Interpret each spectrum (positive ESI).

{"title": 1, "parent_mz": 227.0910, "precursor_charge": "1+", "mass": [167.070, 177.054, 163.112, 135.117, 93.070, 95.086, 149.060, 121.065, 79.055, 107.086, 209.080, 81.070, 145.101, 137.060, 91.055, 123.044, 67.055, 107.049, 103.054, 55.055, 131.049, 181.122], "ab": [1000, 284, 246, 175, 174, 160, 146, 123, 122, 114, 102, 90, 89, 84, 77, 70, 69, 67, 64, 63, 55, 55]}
Ion C11H15O5+, likely [M+H]+ of C11H14O5; structure open. Collision energy 27.5.
Annotated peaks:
- 209.080 C11H13O4+ (loss of H2O)
- 177.054 C10H9O3+ (loss of CH6O2)
- 167.070 C9H11O3+ (loss of C2H4O2)
- 149.060 C9H9O2+ (loss of C2H6O3)
- 137.060 C8H9O2+ (loss of C3H6O3)
- 131.049 C9H7O+ (loss of C2H8O4)
- 123.044 C7H7O2+ (loss of C4H8O3)
- 121.065 C8H9O+ (loss of C3H6O4)
- 107.086 C8H11+ (loss of C3H4O5)
- 107.049 C7H7O+ (loss of C4H8O4)
- 103.054 C8H7+ (loss of C3H8O5)
- 95.086 C7H11+ (loss of C4H4O5)
- 93.070 C7H9+ (loss of C4H6O5)
- 91.055 C7H7+ (loss of C4H8O5)
- 81.070 C6H9+ (loss of C5H6O5)
- 79.055 C6H7+ (loss of C5H8O5)
- 67.055 C5H7+ (loss of C6H8O5)
- 55.055 C4H7+ (loss of C7H8O5)

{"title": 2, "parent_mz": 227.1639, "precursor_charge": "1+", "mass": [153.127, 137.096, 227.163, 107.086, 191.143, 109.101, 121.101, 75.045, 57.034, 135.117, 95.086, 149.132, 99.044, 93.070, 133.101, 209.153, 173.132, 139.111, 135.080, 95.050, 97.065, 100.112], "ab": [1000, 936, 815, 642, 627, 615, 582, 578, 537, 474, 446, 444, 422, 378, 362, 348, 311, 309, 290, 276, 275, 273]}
Ion C13H23O3+, likely [M+H]+ of C13H22O3; structure open. Collision energy 27.5.
Annotated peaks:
- 227.163 C13H23O3+ (precursor)
- 191.143 C13H19O+ (loss of 2 H2O)
- 173.132 C13H17+ (loss of 3 H2O)
- 153.127 C10H17O+ (loss of C3H6O2)
- 149.132 C11H17+ (loss of C2H6O3)
- 139.111 C9H15O+ (loss of C4H8O2)
- 137.096 C9H13O+ (loss of C4H10O2)
- 135.117 C10H15+ (loss of C3H8O3)
- 133.101 C10H13+ (loss of C3H10O3)
- 121.101 C9H13+ (loss of C4H10O3)
- 109.101 C8H13+ (loss of C5H10O3)
- 107.086 C8H11+ (loss of C5H12O3)
- 99.044 C5H7O2+ (loss of C8H16O)
- 97.065 C6H9O+ (loss of C7H14O2)
- 95.086 C7H11+ (loss of C6H12O3)
- 95.050 C6H7O+ (loss of C7H16O2)
- 93.070 C7H9+ (loss of C6H14O3)
- 75.045 C3H7O2+ (loss of C10H16O)
- 57.034 C3H5O+ (loss of C10H18O2)

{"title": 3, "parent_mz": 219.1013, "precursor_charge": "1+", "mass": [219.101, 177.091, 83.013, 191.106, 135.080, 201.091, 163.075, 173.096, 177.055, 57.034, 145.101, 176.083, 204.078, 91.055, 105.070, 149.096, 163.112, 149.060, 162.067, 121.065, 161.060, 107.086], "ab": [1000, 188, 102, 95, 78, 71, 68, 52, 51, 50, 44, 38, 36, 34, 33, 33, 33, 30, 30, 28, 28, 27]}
Ion formula C13H15O3+; adduct and structure open. Collision energy 27.5.
Annotated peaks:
- 219.101 C13H15O3+ (precursor)
- 204.078 C12H12O3+•
- 201.091 C13H13O2+ (loss of H2O)
- 191.106 C12H15O2+ (loss of CO)
- 177.091 C11H13O2+ (loss of C2H2O)
- 177.055 C10H9O3+ (loss of C3H6)
- 176.083 C11H12O2+•
- 173.096 C12H13O+ (loss of CH2O2)
- 163.112 C11H15O+ (loss of C2O2)
- 163.075 C10H11O2+ (loss of C3H4O)
- 162.067 C10H10O2+•
- 161.060 C10H9O2+ (loss of C3H6O)
- 149.096 C10H13O+ (loss of C3H2O2)
- 149.060 C9H9O2+ (loss of C4H6O)
- 145.101 C11H13+ (loss of C2H2O3)
- 135.080 C9H11O+ (loss of C4H4O2)
- 121.065 C8H9O+ (loss of C5H6O2)
- 107.086 C8H11+ (loss of C5H4O3)
- 105.070 C8H9+ (loss of C5H6O3)
- 91.055 C7H7+ (loss of C6H8O3)
- 83.013 C4H3O2+ (loss of C9H12O)
- 57.034 C3H5O+ (loss of C10H10O2)

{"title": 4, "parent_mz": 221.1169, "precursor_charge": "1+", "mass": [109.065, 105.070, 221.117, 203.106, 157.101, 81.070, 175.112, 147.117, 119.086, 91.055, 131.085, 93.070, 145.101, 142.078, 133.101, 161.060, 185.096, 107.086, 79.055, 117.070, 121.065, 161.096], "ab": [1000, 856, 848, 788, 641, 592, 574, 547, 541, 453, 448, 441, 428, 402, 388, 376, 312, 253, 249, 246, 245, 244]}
Ion formula C13H17O3+; adduct and structure open. Collision energy 27.5.
Annotated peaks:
- 221.117 C13H17O3+ (precursor)
- 203.106 C13H15O2+ (loss of H2O)
- 185.096 C13H13O+ (loss of 2 H2O)
- 175.112 C12H15O+ (loss of CH2O2)
- 161.096 C11H13O+ (loss of C2H4O2)
- 161.060 C10H9O2+ (loss of C3H8O)
- 157.101 C12H13+ (loss of CH2O2 + H2O)
- 147.117 C11H15+ (loss of C2H2O3)
- 145.101 C11H13+ (loss of C2H4O3)
- 142.078 C11H10+•
- 133.101 C10H13+ (loss of C3H4O3)
- 131.085 C10H11+ (loss of C3H6O3)
- 121.065 C8H9O+ (loss of C5H8O2)
- 119.086 C9H11+ (loss of C4H6O3)
- 117.070 C9H9+ (loss of C4H8O3)
- 109.065 C7H9O+ (loss of C6H8O2)
- 107.086 C8H11+ (loss of C5H6O3)
- 105.070 C8H9+ (loss of C5H8O3)
- 93.070 C7H9+ (loss of C6H8O3)
- 91.055 C7H7+ (loss of C6H10O3)
- 81.070 C6H9+ (loss of C7H8O3)
- 79.055 C6H7+ (loss of C7H10O3)

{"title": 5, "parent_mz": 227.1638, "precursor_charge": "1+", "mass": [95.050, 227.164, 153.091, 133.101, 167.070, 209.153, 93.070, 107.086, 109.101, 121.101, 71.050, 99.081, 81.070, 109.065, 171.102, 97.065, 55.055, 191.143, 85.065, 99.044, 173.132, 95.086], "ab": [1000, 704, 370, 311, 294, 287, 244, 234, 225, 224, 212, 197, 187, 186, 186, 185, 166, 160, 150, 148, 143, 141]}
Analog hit: Walleminone | C=C1CC(O)C(O)C(C)C(=O)CC2C1CC2(C)C | [M+H]+ | delta -26.0157 | -C2H2. Ion C13H23O3+, neutral C13H22O3. The formula is firmer than the structure. Collision energy 27.5.
Annotated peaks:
- 227.164 C13H23O3+ (precursor)
- 209.153 C13H21O2+ (loss of H2O)
- 191.143 C13H19O+ (loss of 2 H2O)
- 171.102 C9H15O3+ (loss of C4H8)
- 153.091 C9H13O2+ (loss of C4H10O)
- 133.101 C10H13+ (loss of C3H10O3)
- 121.101 C9H13+ (loss of C4H10O3)
- 109.101 C8H13+ (loss of C5H10O3)
- 109.065 C7H9O+ (loss of C6H14O2)
- 107.086 C8H11+ (loss of C5H12O3)
- 99.081 C6H11O+ (loss of C7H12O2)
- 99.044 C5H7O2+ (loss of C8H16O)
- 97.065 C6H9O+ (loss of C7H14O2)
- 95.086 C7H11+ (loss of C6H12O3)
- 95.050 C6H7O+ (loss of C7H16O2)
- 93.070 C7H9+ (loss of C6H14O3)
- 85.065 C5H9O+ (loss of C8H14O2)
- 81.070 C6H9+ (loss of C7H14O3)
- 71.050 C4H7O+ (loss of C9H16O2)
- 55.055 C4H7+ (loss of C9H16O3)

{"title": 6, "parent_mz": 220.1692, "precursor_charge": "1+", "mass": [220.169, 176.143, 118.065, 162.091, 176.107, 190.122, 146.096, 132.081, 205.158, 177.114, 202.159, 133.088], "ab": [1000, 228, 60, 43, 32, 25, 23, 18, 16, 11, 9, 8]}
Ion C14H22NO+, likely [M+H]+ of C14H21NO; structure open. Collision energy 27.5.
Possible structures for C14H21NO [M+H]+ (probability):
- 4-(4-butylphenyl)morpholine, CCCCc1ccc(N2CCOCC2)cc1, p=0.14
- 4-[4-(2-methylpropyl)phenyl]morpholine, CC(C)Cc1ccc(N2CCOCC2)cc1, p=0.05
- 4-[3-(2-methylpropyl)phenyl]morpholine, CC(C)Cc1cccc(N2CCOCC2)c1, p=0.04
- not listed, p=0.77
Annotated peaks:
- 220.169 C14H22NO+ (precursor)
- 190.122 C12H16NO+ (loss of C2H6)
- 176.143 C12H18N+ (loss of C2H4O)
- 176.107 C11H14NO+ (loss of C3H8)
- 162.091 C10H12NO+ (loss of C4H10)
- 146.096 C10H12N+ (loss of C4H10O)
- 132.081 C9H10N+ (loss of C5H12O)
- 118.065 C8H8N+ (loss of C6H14O)

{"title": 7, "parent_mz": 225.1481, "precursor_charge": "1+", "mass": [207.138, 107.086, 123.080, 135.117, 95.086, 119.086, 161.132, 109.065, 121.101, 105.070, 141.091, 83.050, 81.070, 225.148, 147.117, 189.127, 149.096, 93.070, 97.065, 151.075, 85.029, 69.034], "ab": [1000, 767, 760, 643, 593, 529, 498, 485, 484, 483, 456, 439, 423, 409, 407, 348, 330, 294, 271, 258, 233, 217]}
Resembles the [M+H-2H2O]+ spectrum of FA 18:2;O3 (m/z 293.2111); the precursor differs by -C5H8. That gives C13H21O3+. The scaffold is a hypothesis. Collision energy 27.5.
Annotated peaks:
- 225.148 C13H21O3+ (precursor)
- 207.138 C13H19O2+ (loss of H2O)
- 189.127 C13H17O+ (loss of 2 H2O)
- 161.132 C12H17+ (loss of CH2O2 + H2O)
- 149.096 C10H13O+ (loss of C3H8O2)
- 147.117 C11H15+ (loss of C2H6O3)
- 135.117 C10H15+ (loss of C3H6O3)
- 123.080 C8H11O+ (loss of C5H10O2)
- 121.101 C9H13+ (loss of C4H8O3)
- 119.086 C9H11+ (loss of C4H10O3)
- 109.065 C7H9O+ (loss of C6H12O2)
- 107.086 C8H11+ (loss of C5H10O3)
- 105.070 C8H9+ (loss of C5H12O3)
- 97.065 C6H9O+ (loss of C7H12O2)
- 95.086 C7H11+ (loss of C6H10O3)
- 93.070 C7H9+ (loss of C6H12O3)
- 83.050 C5H7O+ (loss of C8H14O2)
- 81.070 C6H9+ (loss of C7H12O3)
- 69.034 C4H5O+ (loss of C9H16O2)

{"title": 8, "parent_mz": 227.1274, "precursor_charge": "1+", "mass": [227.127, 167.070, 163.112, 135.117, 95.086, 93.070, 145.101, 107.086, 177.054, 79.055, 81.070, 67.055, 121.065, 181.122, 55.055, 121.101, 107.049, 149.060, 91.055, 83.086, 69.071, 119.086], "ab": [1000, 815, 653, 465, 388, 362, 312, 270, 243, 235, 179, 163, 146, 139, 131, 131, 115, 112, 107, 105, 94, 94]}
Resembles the [M+H]+ spectrum of Dihydroactinidiolide (CC1(C)CCCC2(C)OC(=O)C=C12, m/z 181.1223); the precursor differs by +CH2O2. Formula C12H18O4, [M+H]+. The scaffold is a hypothesis. Collision energy 27.5.
Annotated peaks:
- 227.127 C12H19O4+ (precursor)
- 181.122 C11H17O2+ (loss of CH2O2)
- 167.070 C9H11O3+ (loss of C3H8O)
- 163.112 C11H15O+ (loss of CH2O2 + H2O)
- 149.060 C9H9O2+ (loss of C3H10O2)
- 145.101 C11H13+ (loss of CH6O4)
- 135.117 C10H15+ (loss of C2H4O4)
- 121.101 C9H13+ (loss of C3H6O4)
- 121.065 C8H9O+ (loss of C4H10O3)
- 119.086 C9H11+ (loss of C3H8O4)
- 107.086 C8H11+ (loss of C4H8O4)
- 107.049 C7H7O+ (loss of C5H12O3)
- 95.086 C7H11+ (loss of C5H8O4)
- 93.070 C7H9+ (loss of C5H10O4)
- 91.055 C7H7+ (loss of C5H12O4)
- 81.070 C6H9+ (loss of C6H10O4)
- 79.055 C6H7+ (loss of C6H12O4)
- 69.071 C5H9+ (loss of C7H10O4)
- 67.055 C5H7+ (loss of C7H12O4)
- 55.055 C4H7+ (loss of C8H12O4)

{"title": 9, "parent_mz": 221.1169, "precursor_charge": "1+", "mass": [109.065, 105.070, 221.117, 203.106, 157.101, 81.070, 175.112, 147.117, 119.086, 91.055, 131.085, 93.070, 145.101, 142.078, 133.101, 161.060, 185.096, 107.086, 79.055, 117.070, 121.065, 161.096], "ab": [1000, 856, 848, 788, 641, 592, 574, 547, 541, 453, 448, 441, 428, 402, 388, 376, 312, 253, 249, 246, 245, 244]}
Ion C13H17O3+, likely [M+H]+ of C13H16O3; structure open. Collision energy 27.5.
Annotated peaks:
- 221.117 C13H17O3+ (precursor)
- 203.106 C13H15O2+ (loss of H2O)
- 185.096 C13H13O+ (loss of 2 H2O)
- 175.112 C12H15O+ (loss of CH2O2)
- 161.096 C11H13O+ (loss of C2H4O2)
- 161.060 C10H9O2+ (loss of C3H8O)
- 157.101 C12H13+ (loss of CH2O2 + H2O)
- 147.117 C11H15+ (loss of C2H2O3)
- 145.101 C11H13+ (loss of C2H4O3)
- 142.078 C11H10+•
- 133.101 C10H13+ (loss of C3H4O3)
- 131.085 C10H11+ (loss of C3H6O3)
- 121.065 C8H9O+ (loss of C5H8O2)
- 119.086 C9H11+ (loss of C4H6O3)
- 117.070 C9H9+ (loss of C4H8O3)
- 109.065 C7H9O+ (loss of C6H8O2)
- 107.086 C8H11+ (loss of C5H6O3)
- 105.070 C8H9+ (loss of C5H8O3)
- 93.070 C7H9+ (loss of C6H8O3)
- 91.055 C7H7+ (loss of C6H10O3)
- 81.070 C6H9+ (loss of C7H8O3)
- 79.055 C6H7+ (loss of C7H10O3)

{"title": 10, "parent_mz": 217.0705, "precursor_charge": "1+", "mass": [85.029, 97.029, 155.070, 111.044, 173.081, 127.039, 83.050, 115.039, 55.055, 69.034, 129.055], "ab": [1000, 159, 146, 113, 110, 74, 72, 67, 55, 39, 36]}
Ion formula C9H13O6+; adduct and structure open. Collision energy 27.5.
Annotated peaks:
- 173.081 C8H13O4+ (loss of CO2)
- 155.070 C8H11O3+ (loss of CH2O3)
- 127.039 C6H7O3+ (loss of C3H6O3)
- 115.039 C5H7O3+ (loss of C4H6O3)
- 111.044 C6H7O2+ (loss of C3H6O4)
- 97.029 C5H5O2+ (loss of C4H8O4)
- 85.029 C4H5O2+ (loss of C5H8O4)
- 83.050 C5H7O+ (loss of C4H6O5)
- 55.055 C4H7+ (loss of C5H6O6)

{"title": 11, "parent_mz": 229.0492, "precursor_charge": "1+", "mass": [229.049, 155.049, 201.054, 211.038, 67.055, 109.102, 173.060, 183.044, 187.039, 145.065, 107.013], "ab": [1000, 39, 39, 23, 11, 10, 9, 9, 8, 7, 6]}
Ion C13H9O4+, likely [M+H]+ of C13H8O4; structure open. Collision energy 27.5.
Possible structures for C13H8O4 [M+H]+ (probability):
- 1,7-dihydroxyxanthen-9-one, O=c1c2cc(O)ccc2oc2cccc(O)c12, p=0.32
- O=C1C=CC(=O)C(c2ccccc(=O)c2O)=C1, p=0.06
- 4H-xanthene-1,3,9-trione, O=C1CC(=O)c2c(oc3ccccc3c2=O)C1, p=0.03
- not listed, p=0.59
Annotated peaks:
- 229.049 C13H9O4+ (precursor)
- 211.038 C13H7O3+ (loss of H2O)
- 201.054 C12H9O3+ (loss of CO)
- 187.039 C11H7O3+ (loss of C2H2O)
- 183.044 C12H7O2+ (loss of CH2O2)
- 173.060 C11H9O2+ (loss of C2O2)
- 155.049 C11H7O+ (loss of C2H2O3)
- 145.065 C10H9O+ (loss of C3O3)

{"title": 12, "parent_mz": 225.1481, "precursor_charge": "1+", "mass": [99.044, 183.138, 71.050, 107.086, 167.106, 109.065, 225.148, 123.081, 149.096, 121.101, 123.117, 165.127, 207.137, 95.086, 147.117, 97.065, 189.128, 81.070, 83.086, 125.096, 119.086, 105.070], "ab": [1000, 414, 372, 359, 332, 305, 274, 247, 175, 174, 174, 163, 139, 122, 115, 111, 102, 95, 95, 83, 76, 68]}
Ion formula C13H21O3+; adduct and structure open. Collision energy 27.5.
Annotated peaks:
- 225.148 C13H21O3+ (precursor)
- 207.137 C13H19O2+ (loss of H2O)
- 189.128 C13H17O+ (loss of 2 H2O)
- 183.138 C11H19O2+ (loss of C2H2O)
- 167.106 C10H15O2+ (loss of C3H6O)
- 165.127 C11H17O+ (loss of C2H4O2)
- 149.096 C10H13O+ (loss of C3H8O2)
- 147.117 C11H15+ (loss of C2H6O3)
- 125.096 C8H13O+ (loss of C5H8O2)
- 123.117 C9H15+ (loss of C4H6O3)
- 123.081 C8H11O+ (loss of C5H10O2)
- 121.101 C9H13+ (loss of C4H8O3)
- 119.086 C9H11+ (loss of C4H10O3)
- 109.065 C7H9O+ (loss of C6H12O2)
- 107.086 C8H11+ (loss of C5H10O3)
- 105.070 C8H9+ (loss of C5H12O3)
- 99.044 C5H7O2+ (loss of C8H14O)
- 97.065 C6H9O+ (loss of C7H12O2)
- 95.086 C7H11+ (loss of C6H10O3)
- 83.086 C6H11+ (loss of C7H10O3)
- 81.070 C6H9+ (loss of C7H12O3)
- 71.050 C4H7O+ (loss of C9H14O2)

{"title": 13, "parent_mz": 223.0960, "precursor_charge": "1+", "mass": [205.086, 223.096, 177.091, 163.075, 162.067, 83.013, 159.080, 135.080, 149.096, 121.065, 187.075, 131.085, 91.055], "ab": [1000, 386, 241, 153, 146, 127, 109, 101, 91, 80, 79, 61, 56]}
Ion C12H15O4+, likely [M+H]+ of C12H14O4; structure open. Collision energy 27.5.
Annotated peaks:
- 223.096 C12H15O4+ (precursor)
- 205.086 C12H13O3+ (loss of H2O)
- 187.075 C12H11O2+ (loss of 2 H2O)
- 177.091 C11H13O2+ (loss of CH2O2)
- 163.075 C10H11O2+ (loss of C2H4O2)
- 162.067 C10H10O2+•
- 159.080 C11H11O+ (loss of CH2O2 + H2O)
- 149.096 C10H13O+ (loss of C2H2O3)
- 135.080 C9H11O+ (loss of C3H4O3)
- 131.085 C10H11+ (loss of C2H4O4)
- 121.065 C8H9O+ (loss of C4H6O3)
- 91.055 C7H7+ (loss of C5H8O4)
- 83.013 C4H3O2+ (loss of C8H12O2)

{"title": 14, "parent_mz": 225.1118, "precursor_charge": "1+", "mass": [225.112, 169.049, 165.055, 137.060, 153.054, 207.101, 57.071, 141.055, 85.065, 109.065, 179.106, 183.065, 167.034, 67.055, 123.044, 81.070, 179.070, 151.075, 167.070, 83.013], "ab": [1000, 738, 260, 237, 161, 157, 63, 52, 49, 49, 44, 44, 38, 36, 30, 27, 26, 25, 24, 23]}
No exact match. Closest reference: phlorisovalerophenone, CC(C)CC(=O)c1c(O)cc(O)cc1O ([M+H]+ 211.0965), shifted by +14.0157 (+CH2). Likely C12H16O4, observed as [M+H]+. Probably one more CH2 (methylated form or homolog); the site is not known. The scaffold is a hypothesis. Collision energy 27.5.
Annotated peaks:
- 225.112 C12H17O4+ (precursor)
- 207.101 C12H15O3+ (loss of H2O)
- 183.065 C9H11O4+ (loss of C3H6)
- 179.106 C11H15O2+ (loss of CH2O2)
- 179.070 C10H11O3+ (loss of C2H6O)
- 169.049 C8H9O4+ (loss of C4H8)
- 167.070 C9H11O3+ (loss of C3H6O)
- 167.034 C8H7O4+ (loss of C4H10)
- 165.055 C9H9O3+ (loss of C3H8O)
- 153.054 C8H9O3+ (loss of C4H8O)
- 151.075 C9H11O2+ (loss of C3H6O2)
- 141.055 C7H9O3+ (loss of C5H8O)
- 137.060 C8H9O2+ (loss of C4H8O2)
- 123.044 C7H7O2+ (loss of C5H10O2)
- 109.065 C7H9O+ (loss of C5H8O3)
- 81.070 C6H9+ (loss of C6H8O4)

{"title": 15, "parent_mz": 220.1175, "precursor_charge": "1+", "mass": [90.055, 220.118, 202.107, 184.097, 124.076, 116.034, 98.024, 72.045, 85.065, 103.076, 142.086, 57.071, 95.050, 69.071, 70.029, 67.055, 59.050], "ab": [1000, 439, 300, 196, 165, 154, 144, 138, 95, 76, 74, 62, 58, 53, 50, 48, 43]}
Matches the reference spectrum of pantothenic acid. Formula C9H17NO5, ion [M+H]+, structure CC(C)(CO)C(O)C(=O)NCCC(=O)O. Collision energy 27.5.
Annotated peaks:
- 220.118 C9H18NO5+ (precursor)
- 202.107 C9H16NO4+ (loss of H2O)
- 184.097 C9H14NO3+ (loss of 2 H2O)
- 142.086 C7H12NO2+ (loss of C2H6O3)
- 124.076 C7H10NO+ (loss of C2H8O4)
- 116.034 C4H6NO3+ (*C(=O)NCCC(=O)O)
- 103.076 C5H11O2+ (*C(O)C(C)(C)CO)
- 98.024 C4H4NO2+ (loss of C5H14O3)
- 95.050 C6H7O+ (loss of C3H11NO4)
- 90.055 C3H8NO2+ (loss of C6H10O3)
- 85.065 C5H9O+ (loss of C4H9NO4)
- 72.045 C3H6NO+ (loss of C6H12O4)
- 70.029 C3H4NO+ (loss of C6H14O4)
- 69.071 C5H9+ (loss of C4H9NO5)
- 67.055 C5H7+ (loss of C4H11NO5)
- 59.050 C3H7O+ (loss of C6H11NO4)
- 57.071 C4H9+ (loss of C5H9NO5)

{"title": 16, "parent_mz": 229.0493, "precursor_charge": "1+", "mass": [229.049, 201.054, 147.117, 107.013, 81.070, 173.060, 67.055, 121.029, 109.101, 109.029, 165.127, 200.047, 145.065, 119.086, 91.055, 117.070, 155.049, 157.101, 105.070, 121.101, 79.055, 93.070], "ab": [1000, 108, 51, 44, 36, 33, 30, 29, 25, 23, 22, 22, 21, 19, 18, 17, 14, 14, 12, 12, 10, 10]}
Ion C13H9O4+, likely [M+H]+ of C13H8O4; structure open. Collision energy 27.5.
Annotated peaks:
- 229.049 C13H9O4+ (precursor)
- 201.054 C12H9O3+ (loss of CO)
- 200.047 C12H8O3+•
- 173.060 C11H9O2+ (loss of C2O2)
- 155.049 C11H7O+ (loss of C2H2O3)
- 145.065 C10H9O+ (loss of C3O3)
- 121.029 C7H5O2+ (loss of C6H4O2)
- 109.029 C6H5O2+ (loss of C7H4O2)

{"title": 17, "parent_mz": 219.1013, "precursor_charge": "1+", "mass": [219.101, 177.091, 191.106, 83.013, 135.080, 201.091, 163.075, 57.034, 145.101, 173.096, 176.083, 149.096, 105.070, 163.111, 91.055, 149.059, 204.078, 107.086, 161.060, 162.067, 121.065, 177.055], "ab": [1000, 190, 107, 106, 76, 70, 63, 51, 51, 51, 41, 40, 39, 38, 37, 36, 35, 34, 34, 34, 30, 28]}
Ion formula C13H15O3+; adduct and structure open. Collision energy 27.5.
Annotated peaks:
- 219.101 C13H15O3+ (precursor)
- 204.078 C12H12O3+•
- 201.091 C13H13O2+ (loss of H2O)
- 191.106 C12H15O2+ (loss of CO)
- 177.091 C11H13O2+ (loss of C2H2O)
- 177.055 C10H9O3+ (loss of C3H6)
- 176.083 C11H12O2+•
- 173.096 C12H13O+ (loss of CH2O2)
- 163.111 C11H15O+ (loss of C2O2)
- 163.075 C10H11O2+ (loss of C3H4O)
- 162.067 C10H10O2+•
- 161.060 C10H9O2+ (loss of C3H6O)
- 149.096 C10H13O+ (loss of C3H2O2)
- 149.059 C9H9O2+ (loss of C4H6O)
- 145.101 C11H13+ (loss of C2H2O3)
- 135.080 C9H11O+ (loss of C4H4O2)
- 121.065 C8H9O+ (loss of C5H6O2)
- 107.086 C8H11+ (loss of C5H4O3)
- 105.070 C8H9+ (loss of C5H6O3)
- 91.055 C7H7+ (loss of C6H8O3)
- 83.013 C4H3O2+ (loss of C9H12O)
- 57.034 C3H5O+ (loss of C10H10O2)

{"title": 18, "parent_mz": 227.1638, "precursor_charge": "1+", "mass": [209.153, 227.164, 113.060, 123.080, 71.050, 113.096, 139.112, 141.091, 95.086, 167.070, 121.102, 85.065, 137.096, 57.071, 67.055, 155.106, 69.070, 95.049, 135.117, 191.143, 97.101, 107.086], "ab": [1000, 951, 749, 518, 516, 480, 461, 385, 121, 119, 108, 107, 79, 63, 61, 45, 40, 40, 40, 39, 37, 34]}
Ion formula C13H23O3+; adduct and structure open. Collision energy 27.5.
Annotated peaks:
- 227.164 C13H23O3+ (precursor)
- 209.153 C13H21O2+ (loss of H2O)
- 155.106 C9H15O2+ (loss of C4H8O)
- 141.091 C8H13O2+ (loss of C5H10O)
- 139.112 C9H15O+ (loss of C4H8O2)
- 137.096 C9H13O+ (loss of C4H10O2)
- 135.117 C10H15+ (loss of C3H8O3)
- 123.080 C8H11O+ (loss of C5H12O2)
- 121.102 C9H13+ (loss of C4H10O3)
- 113.096 C7H13O+ (loss of C6H10O2)
- 113.060 C6H9O2+ (loss of C7H14O)
- 95.086 C7H11+ (loss of C6H12O3)
- 95.049 C6H7O+ (loss of C7H16O2)
- 85.065 C5H9O+ (loss of C8H14O2)
- 71.050 C4H7O+ (loss of C9H16O2)
- 69.070 C5H9+ (loss of C8H14O3)
- 67.055 C5H7+ (loss of C8H16O3)
- 57.071 C4H9+ (loss of C9H14O3)

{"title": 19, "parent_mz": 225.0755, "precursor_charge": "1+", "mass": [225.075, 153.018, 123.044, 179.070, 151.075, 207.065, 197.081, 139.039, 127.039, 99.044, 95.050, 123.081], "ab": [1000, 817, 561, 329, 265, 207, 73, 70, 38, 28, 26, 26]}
Ion C11H13O5+, likely [M+H]+ of C11H12O5; structure open. Collision energy 27.5.
Possible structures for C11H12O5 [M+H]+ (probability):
- 2-ethyl-3,5,7-trihydroxy-2,3-dihydrochromen-4-one, CCC1Oc2cc(O)cc(O)c2C(=O)C1O, p=0.38
- 2-methyl-1-(2,4,6-trihydroxyphenyl)butane-1,3-dione, CC(=O)C(C)C(=O)c1c(O)cc(O)cc1O, p=0.05
- CC1(C)Oc2cc(O)cc(O)c2C(=O)C1O (in silico), p=0.04
- not listed, p=0.53
Annotated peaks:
- 225.075 C11H13O5+ (precursor)
- 207.065 C11H11O4+ (loss of H2O)
- 197.081 C10H13O4+ (loss of CO)
- 179.070 C10H11O3+ (loss of CH2O2)
- 153.018 C7H5O4+ (loss of C4H8O)
- 151.075 C9H11O2+ (loss of C2H2O3)
- 139.039 C7H7O3+ (loss of C4H6O2)
- 127.039 C6H7O3+ (loss of C5H6O2)
- 123.044 C7H7O2+ (loss of C4H6O3)

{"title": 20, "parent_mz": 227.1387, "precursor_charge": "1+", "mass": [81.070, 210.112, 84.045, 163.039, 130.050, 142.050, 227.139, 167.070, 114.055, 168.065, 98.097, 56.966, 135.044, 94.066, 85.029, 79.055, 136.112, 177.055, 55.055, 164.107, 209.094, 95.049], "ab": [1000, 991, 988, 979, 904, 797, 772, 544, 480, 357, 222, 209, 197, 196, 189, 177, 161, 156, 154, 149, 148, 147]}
Ion C11H19N2O3+, likely [M+H]+ of C11H18N2O3; structure open. Likely class: Carboxylic acids and derivatives. Collision energy 27.5.
Annotated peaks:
- 227.139 C11H19N2O3+ (precursor)
- 210.112 C11H16NO3+ (loss of NH3)
- 168.065 C8H10NO3+ (loss of C3H9N)
- 167.070 C9H11O3+ (loss of C2H8N2)
- 164.107 C10H14NO+ (loss of CH5NO2)
- 142.050 C6H8NO3+ (loss of C5H11N)
- 136.112 C9H14N+ (loss of C2H5NO3)
- 135.044 C8H7O2+ (loss of C3H12N2O)
- 130.050 C5H8NO3+ (loss of C6H11N)
- 114.055 C5H8NO2+ (loss of C6H11NO)
- 98.097 C6H12N+ (loss of C5H7NO3)
- 95.049 C6H7O+ (loss of C5H12N2O2)
- 94.066 C6H8N+ (loss of C5H11NO3)
- 85.029 C4H5O2+ (loss of C7H14N2O)
- 84.045 C4H6NO+ (loss of C7H13NO2)
- 81.070 C6H9+ (loss of C5H10N2O3)
- 79.055 C6H7+ (loss of C5H12N2O3)
- 55.055 C4H7+ (loss of C7H12N2O3)

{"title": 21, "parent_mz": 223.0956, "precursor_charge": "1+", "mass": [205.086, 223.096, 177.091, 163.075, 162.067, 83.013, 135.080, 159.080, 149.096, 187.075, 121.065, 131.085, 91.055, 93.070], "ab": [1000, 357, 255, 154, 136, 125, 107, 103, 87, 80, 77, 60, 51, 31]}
Ion C12H15O4+, likely [M+H]+ of C12H14O4; structure open. Collision energy 27.5.
Annotated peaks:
- 223.096 C12H15O4+ (precursor)
- 205.086 C12H13O3+ (loss of H2O)
- 187.075 C12H11O2+ (loss of 2 H2O)
- 177.091 C11H13O2+ (loss of CH2O2)
- 163.075 C10H11O2+ (loss of C2H4O2)
- 162.067 C10H10O2+•
- 159.080 C11H11O+ (loss of CH2O2 + H2O)
- 149.096 C10H13O+ (loss of C2H2O3)
- 135.080 C9H11O+ (loss of C3H4O3)
- 131.085 C10H11+ (loss of C2H4O4)
- 121.065 C8H9O+ (loss of C4H6O3)
- 91.055 C7H7+ (loss of C5H8O4)
- 83.013 C4H3O2+ (loss of C8H12O2)

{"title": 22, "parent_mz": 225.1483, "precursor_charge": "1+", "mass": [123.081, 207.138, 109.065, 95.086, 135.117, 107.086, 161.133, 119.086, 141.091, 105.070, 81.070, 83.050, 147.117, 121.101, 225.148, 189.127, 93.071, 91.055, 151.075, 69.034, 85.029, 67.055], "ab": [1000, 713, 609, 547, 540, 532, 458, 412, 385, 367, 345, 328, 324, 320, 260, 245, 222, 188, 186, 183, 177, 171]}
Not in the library, but it fragments like Walleminone (C=C1CC(O)C(O)C(C)C(=O)CC2C1CC2(C)C) offset by -28.0313 = -C2H4. Formula C13H20O3, [M+H]+. The scaffold is a hypothesis. Collision energy 27.5.
Annotated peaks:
- 225.148 C13H21O3+ (precursor)
- 207.138 C13H19O2+ (loss of H2O)
- 189.127 C13H17O+ (loss of 2 H2O)
- 161.133 C12H17+ (loss of CH2O2 + H2O)
- 151.075 C9H11O2+ (loss of C4H10O)
- 147.117 C11H15+ (loss of C2H6O3)
- 135.117 C10H15+ (loss of C3H6O3)
- 123.081 C8H11O+ (loss of C5H10O2)
- 121.101 C9H13+ (loss of C4H8O3)
- 119.086 C9H11+ (loss of C4H10O3)
- 109.065 C7H9O+ (loss of C6H12O2)
- 107.086 C8H11+ (loss of C5H10O3)
- 105.070 C8H9+ (loss of C5H12O3)
- 95.086 C7H11+ (loss of C6H10O3)
- 93.071 C7H9+ (loss of C6H12O3)
- 91.055 C7H7+ (loss of C6H14O3)
- 85.029 C4H5O2+ (loss of C9H16O)
- 83.050 C5H7O+ (loss of C8H14O2)
- 81.070 C6H9+ (loss of C7H12O3)
- 69.034 C4H5O+ (loss of C9H16O2)
- 67.055 C5H7+ (loss of C8H14O3)

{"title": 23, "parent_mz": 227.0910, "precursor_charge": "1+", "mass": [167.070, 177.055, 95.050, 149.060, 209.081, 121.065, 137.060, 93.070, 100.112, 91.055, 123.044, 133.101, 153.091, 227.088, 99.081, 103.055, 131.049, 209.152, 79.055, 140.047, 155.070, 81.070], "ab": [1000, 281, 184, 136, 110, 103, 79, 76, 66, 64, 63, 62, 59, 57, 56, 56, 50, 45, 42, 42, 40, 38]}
Ion C11H15O5+, likely [M+H]+ of C11H14O5; structure open. Collision energy 27.5.
Annotated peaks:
- 209.081 C11H13O4+ (loss of H2O)
- 177.055 C10H9O3+ (loss of CH6O2)
- 167.070 C9H11O3+ (loss of C2H4O2)
- 155.070 C8H11O3+ (loss of C3H4O2)
- 153.091 C9H13O2+ (loss of C2H2O3)
- 149.060 C9H9O2+ (loss of C2H6O3)
- 137.060 C8H9O2+ (loss of C3H6O3)
- 131.049 C9H7O+ (loss of C2H8O4)
- 123.044 C7H7O2+ (loss of C4H8O3)
- 121.065 C8H9O+ (loss of C3H6O4)
- 103.055 C8H7+ (loss of C3H8O5)
- 99.081 C6H11O+ (loss of C5H4O4)
- 95.050 C6H7O+ (loss of C5H8O4)
- 93.070 C7H9+ (loss of C4H6O5)
- 91.055 C7H7+ (loss of C4H8O5)
- 79.055 C6H7+ (loss of C5H8O5)

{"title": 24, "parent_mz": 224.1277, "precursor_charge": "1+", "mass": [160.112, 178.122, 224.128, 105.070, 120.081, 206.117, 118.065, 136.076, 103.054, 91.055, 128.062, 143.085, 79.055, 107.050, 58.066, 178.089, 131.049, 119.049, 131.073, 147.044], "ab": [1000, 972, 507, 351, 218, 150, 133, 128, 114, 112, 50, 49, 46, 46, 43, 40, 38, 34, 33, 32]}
Ion formula C12H18NO3+; adduct and structure open. Collision energy 27.5.
Annotated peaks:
- 224.128 C12H18NO3+ (precursor)
- 206.117 C12H16NO2+ (loss of H2O)
- 178.122 C11H16NO+ (loss of CH2O2)
- 160.112 C11H14N+ (loss of CH2O2 + H2O)
- 143.085 C11H11+ (loss of CH7NO3)
- 136.076 C8H10NO+ (loss of C4H8O2)
- 120.081 C8H10N+ (loss of C4H8O3)
- 118.065 C8H8N+ (loss of C4H10O3)
- 107.050 C7H7O+ (loss of C5H11NO2)
- 105.070 C8H9+ (loss of C4H9NO3)
- 103.054 C8H7+ (loss of C4H11NO3)
- 91.055 C7H7+ (loss of C5H11NO3)
- 79.055 C6H7+ (loss of C6H11NO3)
- 58.066 C3H8N+ (loss of C9H10O3)

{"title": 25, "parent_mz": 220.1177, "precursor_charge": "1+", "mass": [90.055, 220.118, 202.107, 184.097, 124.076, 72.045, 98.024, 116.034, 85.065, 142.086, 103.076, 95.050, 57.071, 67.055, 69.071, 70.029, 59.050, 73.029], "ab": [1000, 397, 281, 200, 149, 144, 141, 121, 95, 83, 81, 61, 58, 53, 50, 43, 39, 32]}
Neutral formula C9H17NO5 ([M+H]+); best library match pantothenic acid, SMILES CC(C)(CO)C(O)C(=O)NCCC(=O)O. Collision energy 27.5.
Annotated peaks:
- 220.118 C9H18NO5+ (precursor)
- 202.107 C9H16NO4+ (loss of H2O)
- 184.097 C9H14NO3+ (loss of 2 H2O)
- 142.086 C7H12NO2+ (loss of C2H6O3)
- 124.076 C7H10NO+ (loss of C2H8O4)
- 116.034 C4H6NO3+ (*C(=O)NCCC(=O)O)
- 103.076 C5H11O2+ (*C(O)C(C)(C)CO)
- 98.024 C4H4NO2+ (loss of C5H14O3)
- 95.050 C6H7O+ (loss of C3H11NO4)
- 90.055 C3H8NO2+ (loss of C6H10O3)
- 85.065 C5H9O+ (loss of C4H9NO4)
- 73.029 C3H5O2+ (loss of C6H13NO3)
- 72.045 C3H6NO+ (loss of C6H12O4)
- 70.029 C3H4NO+ (loss of C6H14O4)
- 69.071 C5H9+ (loss of C4H9NO5)
- 67.055 C5H7+ (loss of C4H11NO5)
- 59.050 C3H7O+ (loss of C6H11NO4)
- 57.071 C4H9+ (loss of C5H9NO5)

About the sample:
Species named by the depositors: Hypericum longistylum
Instrument: Q Exactive
Study: Reference metabolome of Hypericum longistylum, several tissues, redundant spectra removed
